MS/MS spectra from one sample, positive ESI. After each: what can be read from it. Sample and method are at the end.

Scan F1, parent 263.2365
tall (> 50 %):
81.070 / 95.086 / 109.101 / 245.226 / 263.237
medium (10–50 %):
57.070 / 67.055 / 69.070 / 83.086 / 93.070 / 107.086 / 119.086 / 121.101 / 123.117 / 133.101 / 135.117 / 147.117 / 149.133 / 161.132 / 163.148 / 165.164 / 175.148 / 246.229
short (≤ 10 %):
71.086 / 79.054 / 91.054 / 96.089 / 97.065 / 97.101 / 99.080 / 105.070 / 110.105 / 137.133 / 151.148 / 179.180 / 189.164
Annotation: The ion is C18H31O+. Observed at 5.4 min.
Annotated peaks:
  57.070 C4H9+
  67.055 C5H7+
  69.070 C5H9+
  71.086 C5H11+
  79.054 C6H7+
  81.070 C6H9+
  83.086 C6H11+
  91.054 C7H7+
  93.070 C7H9+
  95.086 C7H11+
  97.065 C6H9O+
  97.101 C7H13+
  99.080 C6H11O+
  105.070 C8H9+
  107.086 C8H11+
  109.101 C8H13+
  119.086 C9H11+
  121.101 C9H13+
  123.117 C9H15+
  133.101 C10H13+
  135.117 C10H15+
  137.133 C10H17+
  147.117 C11H15+
  149.133 C11H17+
  151.148 C11H19+
  161.132 C12H17+
  163.148 C12H19+
  165.164 C12H21+ (loss of C6H10O)
  175.148 C13H19+ (loss of C5H12O)
  179.180 C13H23+ (loss of C5H8O)
  189.164 C14H21+ (loss of C4H10O)
  245.226 C18H29+ (loss of H2O)
  263.237 C18H31O+ (precursor)

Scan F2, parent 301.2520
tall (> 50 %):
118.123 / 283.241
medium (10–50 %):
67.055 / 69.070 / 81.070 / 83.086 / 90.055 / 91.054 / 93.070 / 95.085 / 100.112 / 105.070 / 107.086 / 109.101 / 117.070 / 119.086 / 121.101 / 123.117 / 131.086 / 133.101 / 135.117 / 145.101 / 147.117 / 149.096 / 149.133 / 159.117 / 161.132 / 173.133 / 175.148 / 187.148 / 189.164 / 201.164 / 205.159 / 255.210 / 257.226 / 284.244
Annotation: The ion is C21H33O+. Likely class: Steroids and steroid derivatives. Observed at 5.4 min.
Annotated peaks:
  67.055 C5H7+
  69.070 C5H9+
  81.070 C6H9+
  83.086 C6H11+
  91.054 C7H7+
  93.070 C7H9+
  95.085 C7H11+
  105.070 C8H9+
  107.086 C8H11+
  109.101 C8H13+
  117.070 C9H9+
  119.086 C9H11+
  121.101 C9H13+
  123.117 C9H15+
  131.086 C10H11+
  133.101 C10H13+
  135.117 C10H15+
  145.101 C11H13+
  147.117 C11H15+
  149.096 C10H13O+
  149.133 C11H17+
  159.117 C12H15+
  161.132 C12H17+
  173.133 C13H17+
  175.148 C13H19+
  187.148 C14H19+
  189.164 C14H21+
  201.164 C15H21+
  205.159 C14H21O+ (loss of C7H12)
  255.210 C19H27+ (loss of C2H6O)
  257.226 C19H29+ (loss of C2H4O)
  283.241 C21H31+ (loss of H2O)
Structure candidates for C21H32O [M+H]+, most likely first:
  Allylestrenol, C=CCC1(O)CCC2C3CCC4=CCCCC4C3CCC21C 20%
  5alpha-Pregn-2-en-20-one, CC(=O)C1CCC2C3CCC4CC=CCC4(C)C3CCC12C 10%
  CC12CCC3C(CCC4CCCCC43C)C1CC=C2CC=O 6%
  C=CC1CCC2C3CCC4CC(=O)CCC4(C)C3CCC12C 6%
  something else 58%

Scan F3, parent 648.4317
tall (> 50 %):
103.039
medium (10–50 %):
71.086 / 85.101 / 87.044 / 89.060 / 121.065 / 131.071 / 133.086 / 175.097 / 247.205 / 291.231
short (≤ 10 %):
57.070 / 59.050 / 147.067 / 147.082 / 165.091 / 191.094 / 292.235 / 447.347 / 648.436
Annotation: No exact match. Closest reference: Nonoxynol-9, CCCCCCCCCc1ccc(OCCOCCOCCOCCOCCOCCOCCOCCOCCO)cc1 ([M+NH4]+ 634.4525), shifted by +13.9793 (+O -H2). That gives C33H58O11 ([M+NH4]+). Suggests CH2 oxidized to a carbonyl. The formula is firmer than the structure. Observed at 5.4 min.
Annotated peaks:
  57.070 C4H9+
  71.086 C5H11+
  85.101 C6H13+
  87.044 C4H7O2+
  89.060 C4H9O2+
  103.039 C4H7O3+
  121.065 C8H9O+
  131.071 C6H11O3+
  133.086 C6H13O3+
  165.091 C10H13O2+
  175.097 C8H15O4+
  247.205 C17H27O+
  291.231 C19H31O2+
  648.436 C33H62NO11+ (precursor)

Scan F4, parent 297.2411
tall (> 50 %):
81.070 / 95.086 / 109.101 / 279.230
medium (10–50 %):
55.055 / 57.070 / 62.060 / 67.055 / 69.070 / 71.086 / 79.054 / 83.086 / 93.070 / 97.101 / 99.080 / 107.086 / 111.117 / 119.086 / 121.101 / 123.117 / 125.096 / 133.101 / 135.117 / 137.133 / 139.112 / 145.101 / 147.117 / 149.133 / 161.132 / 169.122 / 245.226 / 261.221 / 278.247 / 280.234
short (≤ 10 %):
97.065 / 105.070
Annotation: The ion is C18H33O3+. Observed at 5.4 min.
Annotated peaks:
  55.055 C4H7+
  57.070 C4H9+
  67.055 C5H7+
  69.070 C5H9+
  71.086 C5H11+
  79.054 C6H7+
  81.070 C6H9+
  83.086 C6H11+
  93.070 C7H9+
  95.086 C7H11+
  97.065 C6H9O+
  97.101 C7H13+
  99.080 C6H11O+
  105.070 C8H9+
  107.086 C8H11+
  109.101 C8H13+
  111.117 C8H15+
  119.086 C9H11+
  121.101 C9H13+
  123.117 C9H15+
  125.096 C8H13O+
  133.101 C10H13+
  135.117 C10H15+
  137.133 C10H17+
  139.112 C9H15O+
  145.101 C11H13+
  147.117 C11H15+
  149.133 C11H17+
  161.132 C12H17+
  169.122 C10H17O2+
  261.221 C18H29O+ (loss of 2 H2O)

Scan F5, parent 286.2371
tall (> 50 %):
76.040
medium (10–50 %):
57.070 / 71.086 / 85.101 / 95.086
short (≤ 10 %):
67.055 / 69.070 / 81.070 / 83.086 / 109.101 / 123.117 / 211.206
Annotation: Gly-C14:0, C16H31NO3, [M+H]+, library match (level 2). SMILES CCCCCCCCCCCCCC(=O)NCC(=O)O Chain, branch and double-bond positions are not determined. Observed at 5.4 min.
Annotated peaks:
  57.070 C4H9+
  67.055 C5H7+
  69.070 C5H9+
  71.086 C5H11+
  76.040 C2H6NO2+
  81.070 C6H9+
  83.086 C6H11+
  85.101 C6H13+
  95.086 C7H11+
  109.101 C8H13+
  123.117 C9H15+

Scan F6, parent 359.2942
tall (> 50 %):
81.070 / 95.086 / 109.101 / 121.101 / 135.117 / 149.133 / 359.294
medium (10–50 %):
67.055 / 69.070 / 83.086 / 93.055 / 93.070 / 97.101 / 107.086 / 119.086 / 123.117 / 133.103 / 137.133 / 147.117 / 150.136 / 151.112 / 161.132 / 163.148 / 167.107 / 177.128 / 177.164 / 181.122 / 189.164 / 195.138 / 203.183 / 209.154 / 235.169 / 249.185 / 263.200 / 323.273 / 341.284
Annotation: C24H40O3, seen as [M+H-H2O]+. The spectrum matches Lithocholic acid, CC(CCC(=O)O)C1CCC2C3CCC4CC(O)CCC4(C)C3CCC12C (MSI level 2). Observed at 5.4 min.
Annotated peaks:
  67.055 C5H7+
  69.070 C5H9+
  81.070 C6H9+
  83.086 C6H11+
  93.070 C7H9+
  95.086 C7H11+
  97.101 C7H13+
  107.086 C8H11+
  109.101 C8H13+
  119.086 C9H11+
  121.101 C9H13+
  123.117 C9H15+
  135.117 C10H15+
  137.133 C10H17+
  147.117 C11H15+
  149.133 C11H17+
  161.132 C12H17+
  163.148 C12H19+
  167.107 C10H15O2+
  177.128 C12H17O+
  177.164 C13H21+
  181.122 C11H17O2+
  189.164 C14H21+
  195.138 C12H19O2+
  209.154 C13H21O2+
  235.169 C15H23O2+
  249.185 C16H25O2+
  263.200 C17H27O2+ (loss of C7H12)
  323.273 C24H35+ (loss of 2 H2O)
  341.284 C24H37O+ (loss of H2O)
  359.294 C24H39O2+ (precursor)

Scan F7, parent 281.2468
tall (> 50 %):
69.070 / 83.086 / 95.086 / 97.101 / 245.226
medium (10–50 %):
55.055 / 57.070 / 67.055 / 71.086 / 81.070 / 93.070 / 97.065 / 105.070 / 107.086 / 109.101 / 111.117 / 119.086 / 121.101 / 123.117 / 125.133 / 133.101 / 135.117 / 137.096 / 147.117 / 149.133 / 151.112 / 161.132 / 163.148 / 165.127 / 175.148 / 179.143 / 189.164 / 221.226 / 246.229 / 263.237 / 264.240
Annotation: The ion is C18H33O2+. Likely class: Fatty Acyls. Observed at 5.4 min.
Annotated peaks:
  55.055 C4H7+
  57.070 C4H9+
  67.055 C5H7+
  69.070 C5H9+
  71.086 C5H11+
  81.070 C6H9+
  83.086 C6H11+
  93.070 C7H9+
  95.086 C7H11+
  97.065 C6H9O+
  97.101 C7H13+
  105.070 C8H9+
  107.086 C8H11+
  109.101 C8H13+
  111.117 C8H15+
  119.086 C9H11+
  121.101 C9H13+
  123.117 C9H15+
  125.133 C9H17+
  133.101 C10H13+
  135.117 C10H15+
  137.096 C9H13O+
  147.117 C11H15+
  149.133 C11H17+
  151.112 C10H15O+
  163.148 C12H19+
  165.127 C11H17O+
  179.143 C12H19O+
  221.226 C16H29+ (loss of C2H4O2)
  245.226 C18H29+ (loss of 2 H2O)
  263.237 C18H31O+ (loss of H2O)

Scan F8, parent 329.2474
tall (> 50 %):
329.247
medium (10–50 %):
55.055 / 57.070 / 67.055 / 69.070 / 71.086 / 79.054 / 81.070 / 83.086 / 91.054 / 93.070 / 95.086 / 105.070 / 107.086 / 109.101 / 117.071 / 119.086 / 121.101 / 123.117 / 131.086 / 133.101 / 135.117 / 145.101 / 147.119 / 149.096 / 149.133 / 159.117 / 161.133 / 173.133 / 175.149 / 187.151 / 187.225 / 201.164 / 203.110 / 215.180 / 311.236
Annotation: The ion is C22H33O2+. Observed at 5.4 min.
Annotated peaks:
  55.055 C4H7+
  57.070 C4H9+
  67.055 C5H7+
  69.070 C5H9+
  71.086 C5H11+
  79.054 C6H7+
  81.070 C6H9+
  83.086 C6H11+
  91.054 C7H7+
  93.070 C7H9+
  95.086 C7H11+
  105.070 C8H9+
  107.086 C8H11+
  109.101 C8H13+
  119.086 C9H11+
  121.101 C9H13+
  123.117 C9H15+
  131.086 C10H11+
  133.101 C10H13+
  135.117 C10H15+
  145.101 C11H13+
  149.096 C10H13O+
  149.133 C11H17+
  159.117 C12H15+
  161.133 C12H17+
  173.133 C13H17+
  175.149 C13H19+
  201.164 C15H21+
  215.180 C16H23+
  311.236 C22H31O+ (loss of H2O)
  329.247 C22H33O2+ (precursor)

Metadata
Source: Mus musculus
Acquired on: Q Exactive
Study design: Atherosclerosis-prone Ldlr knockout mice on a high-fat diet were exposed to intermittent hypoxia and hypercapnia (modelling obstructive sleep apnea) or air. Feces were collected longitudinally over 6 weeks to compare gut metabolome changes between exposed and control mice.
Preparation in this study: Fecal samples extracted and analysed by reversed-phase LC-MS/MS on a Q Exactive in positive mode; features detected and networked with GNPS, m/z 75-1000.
Method: RPLC positive mode Q Exactive
Medium: high-fat diet
Material: feces
Treatment: air (control)
Time: age 10.5 weeks
Genotype: Ldlr knockout
Health: healthy
Project: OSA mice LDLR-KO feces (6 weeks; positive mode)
